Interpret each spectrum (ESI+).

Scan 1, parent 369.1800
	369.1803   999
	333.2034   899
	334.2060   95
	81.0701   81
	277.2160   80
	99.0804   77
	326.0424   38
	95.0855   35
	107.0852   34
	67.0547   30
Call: Fragments: 333.2034 C18H30NaO4+, 277.2160 C18H29O2+, 99.0804 C6H11O+, 81.0701 C6H9+. Likely formula C18H31ClO4 ([M+Na]+, ion C18H31ClNaO4+). Estimated probability 0.94. Observed at 341 s.

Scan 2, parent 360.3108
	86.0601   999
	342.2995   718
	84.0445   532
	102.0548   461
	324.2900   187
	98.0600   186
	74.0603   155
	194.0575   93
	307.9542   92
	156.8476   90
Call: Fragment formulas: 342.2995 C20H40NO3+, 102.0548 C4H8NO2+, 86.0601 C4H8NO+, 84.0445 C4H6NO+. Likely formula C20H41NO4 ([M+H]+, ion C20H42NO4+). Estimated probability 0.94. Observed at 346 s.

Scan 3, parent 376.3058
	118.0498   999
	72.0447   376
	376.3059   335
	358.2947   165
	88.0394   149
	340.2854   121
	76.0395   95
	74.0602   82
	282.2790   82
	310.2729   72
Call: Fragments: 118.0498 C4H8NO3+, 72.0447 C3H6NO+. Likely formula C20H41NO5 ([M+H]+, ion C20H42NO5+). Estimated probability 1.00. Observed at 348 s.
Ranked candidates for C20H41NO5 [M+H]+: 0.19 CCCCCCCCCCCCCCC(O)C(O)C(CO)NCC(=O)O (in silico); 0.81 something else

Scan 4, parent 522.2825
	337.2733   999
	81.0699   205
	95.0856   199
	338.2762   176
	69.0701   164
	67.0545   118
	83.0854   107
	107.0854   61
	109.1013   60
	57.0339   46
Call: Main product ions: 337.2733 C21H37O3+, 95.0856 C7H11+, 83.0854 C6H11+, 81.0699 C6H9+, 69.0701 C5H9+, 67.0545 C5H7+. Composition C24H45NO9P+; not identified further. Class: Glycerophospholipids. Estimated probability 0.99. Observed at 349 s.

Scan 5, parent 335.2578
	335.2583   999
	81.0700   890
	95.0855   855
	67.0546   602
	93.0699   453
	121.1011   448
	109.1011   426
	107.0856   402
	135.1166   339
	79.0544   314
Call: Fragment formulas: 95.0855 C7H11+, 81.0700 C6H9+, 67.0546 C5H7+. Composition C21H35O3+; not identified further. Estimated probability 1.00. Observed at 351 s.

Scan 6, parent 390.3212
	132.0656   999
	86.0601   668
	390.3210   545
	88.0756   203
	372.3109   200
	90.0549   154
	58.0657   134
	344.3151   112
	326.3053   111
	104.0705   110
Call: Peaks explained: 372.3109 C21H42NO4+, 132.0656 C5H10NO3+, 90.0549 C3H8NO2+, 88.0756 C4H10NO+, 86.0601 C4H8NO+, 58.0657 C3H8N+. Likely formula C21H43NO5 ([M+H]+, ion C21H44NO5+). Estimated probability 0.97. Observed at 352 s.
Ranked candidates for C21H43NO5 [M+H]+: 0.18 CCCCCCCCCCCCCCC(O)C(O)C(CO)NC(C)C(=O)O (in silico); 0.82 something else

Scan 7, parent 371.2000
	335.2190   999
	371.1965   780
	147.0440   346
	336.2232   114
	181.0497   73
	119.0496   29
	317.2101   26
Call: Unassigned. Observed at 353 s.

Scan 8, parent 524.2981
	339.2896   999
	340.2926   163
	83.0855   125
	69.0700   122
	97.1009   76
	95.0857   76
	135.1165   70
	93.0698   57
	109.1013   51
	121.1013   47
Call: Peaks explained: 339.2896 C21H39O3+, 97.1009 C7H13+, 83.0855 C6H11+, 69.0700 C5H9+. Composition C24H47NO9P+; not identified further. Estimated probability 1.00. Observed at 371 s.

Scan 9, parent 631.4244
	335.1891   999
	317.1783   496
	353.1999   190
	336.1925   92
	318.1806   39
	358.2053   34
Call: No annotation. Observed at 382 s.

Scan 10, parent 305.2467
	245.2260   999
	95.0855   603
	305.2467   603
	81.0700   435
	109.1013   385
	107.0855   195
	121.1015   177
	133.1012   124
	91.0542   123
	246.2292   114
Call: Composition C20H33O2+; not identified further. Estimated probability 1.00. Observed at 384 s.
Ranked candidates for C20H32O2 [M+H]+: 0.06 CC(=O)OC1CCC2C(CCC3C2CCC2(C)CCCC32)C1; 0.05 CC(=O)OC1CCC2C3CCC4CCCCC4C3CCC12C; 0.03 CC(=O)OC1CC2CCCCC2(C)C2CCC3CCCC3C12; 0.03 CC(=O)OC1CC2C3CCC4CCCCC4(C)C3CCC12C; 0.83 something else

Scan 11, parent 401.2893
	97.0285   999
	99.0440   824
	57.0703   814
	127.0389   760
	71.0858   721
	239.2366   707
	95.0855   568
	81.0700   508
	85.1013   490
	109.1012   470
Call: Peaks explained: 239.2366 C16H31O+, 127.0389 C6H7O3+, 99.0440 C5H7O2+, 97.0285 C5H5O2+, 71.0858 C5H11+, 57.0703 C4H9+. Composition C22H41O6+; not identified further. Estimated probability 1.00. Observed at 387 s.

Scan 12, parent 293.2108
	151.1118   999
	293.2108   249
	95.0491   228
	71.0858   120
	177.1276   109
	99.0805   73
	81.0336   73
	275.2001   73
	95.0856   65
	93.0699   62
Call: Assigned ions: 151.1118 C10H15O+, 95.0491 C6H7O+, 71.0858 C5H11+. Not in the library, but it fragments like FA 18:3;O offset by -2.0157 = -H2. That gives C18H28O3 ([M+H]+). Treat the relationship as a lead only. Observed at 416 s.

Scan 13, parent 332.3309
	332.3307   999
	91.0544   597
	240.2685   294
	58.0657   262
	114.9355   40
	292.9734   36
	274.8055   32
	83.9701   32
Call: Peaks explained: 240.2685 C16H34N+, 91.0544 C7H7+. Composition C23H42N+; not identified further. Class: Benzene and substituted derivatives. Estimated probability 1.00. Observed at 421 s.

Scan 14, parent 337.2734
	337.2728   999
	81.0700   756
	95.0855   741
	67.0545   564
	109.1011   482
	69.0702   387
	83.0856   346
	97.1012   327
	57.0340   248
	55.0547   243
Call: Peaks explained: 95.0855 C7H11+, 81.0700 C6H9+, 67.0545 C5H7+. Lipid MG 18:2 (C21H38O4, [M+H-H2O]+); chains and positions are not fixed. Estimated probability 0.91. Observed at 440 s.

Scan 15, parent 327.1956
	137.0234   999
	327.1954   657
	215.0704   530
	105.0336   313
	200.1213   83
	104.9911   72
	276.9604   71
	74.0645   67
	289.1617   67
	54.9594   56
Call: Fragments: 215.0704 C13H11O3+, 137.0234 C7H5O3+, 105.0336 C7H5O+. Octabenzone, CCCCCCCCOc1ccc(C(=O)c2ccccc2)c(O)c1; C21H26O3, [M+H]+. No standard was run. Estimated probability 0.91. Observed at 513 s.
Ranked candidates for C21H26O3 [M+H]+: 0.91 Octabenzone, CCCCCCCCOc1ccc(C(=O)c2ccccc2)c(O)c1; 0.09 something else

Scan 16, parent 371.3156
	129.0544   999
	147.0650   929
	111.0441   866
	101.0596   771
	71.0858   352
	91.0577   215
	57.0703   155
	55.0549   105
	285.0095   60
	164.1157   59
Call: Fragments: 147.0650 C6H11O4+, 129.0544 C6H9O3+, 111.0441 C6H7O2+, 101.0596 C5H9O2+, 71.0858 C5H11+, 57.0703 C4H9+. Putatively Di(2-ethylhexyl) adipate (C22H42O4, [M+H]+): C(=O)(CCCCC(=O)OCC(CC)CCCC)OCC(CC)CCCC. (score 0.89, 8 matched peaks). Observed at 543 s.

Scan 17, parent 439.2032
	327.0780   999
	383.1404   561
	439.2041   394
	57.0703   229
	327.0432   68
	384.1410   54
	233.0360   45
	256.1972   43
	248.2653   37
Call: Fragment formulas: 383.1404 C22H24O4P+, 327.0780 C18H16O4P+, 57.0703 C4H9+. Likely formula C26H31O4P ([M+H]+, ion C26H32O4P+). Estimated probability 0.98. Observed at 637 s.
Ranked candidates for C26H31O4P [M+H]+: 0.16 bis(4-tert-butylphenyl) phenyl phosphate, CC(C)(C)c1ccc(OP(=O)(Oc2ccccc2)Oc2ccc(C(C)(C)C)cc2)cc1; 0.15 bis(2-tert-butylphenyl) phenyl phosphate, CC(C)(C)c1ccccc1OP(=O)(Oc1ccccc1)Oc1ccccc1C(C)(C)C; 0.05 (2,4-ditert-butylphenyl) diphenyl phosphate, CC(C)(C)c1ccc(OP(=O)(Oc2ccccc2)Oc2ccccc2)c(C(C)(C)C)c1; 0.03 bis(3-tert-butylphenyl) phenyl phosphate, CC(C)(C)c1cccc(OP(=O)(Oc2ccccc2)Oc2cccc(C(C)(C)C)c2)c1; 0.61 something else

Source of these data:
Source given for the study: C57BL/6N
MS platform: Q Exactive
Preparation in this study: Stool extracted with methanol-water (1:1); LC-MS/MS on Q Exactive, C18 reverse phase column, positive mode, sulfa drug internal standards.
Time: pre sleep deprivation
Latitude and longitude as deposited: 42.06 N, 87.67 W
Extract: methanol-water (1:1)
Method: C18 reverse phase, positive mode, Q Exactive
Material: rodent bedding
Title: ONR Primary - Stool
Tags: sleep, GNPS, ONR, Stool, Metabolomics
MassIVE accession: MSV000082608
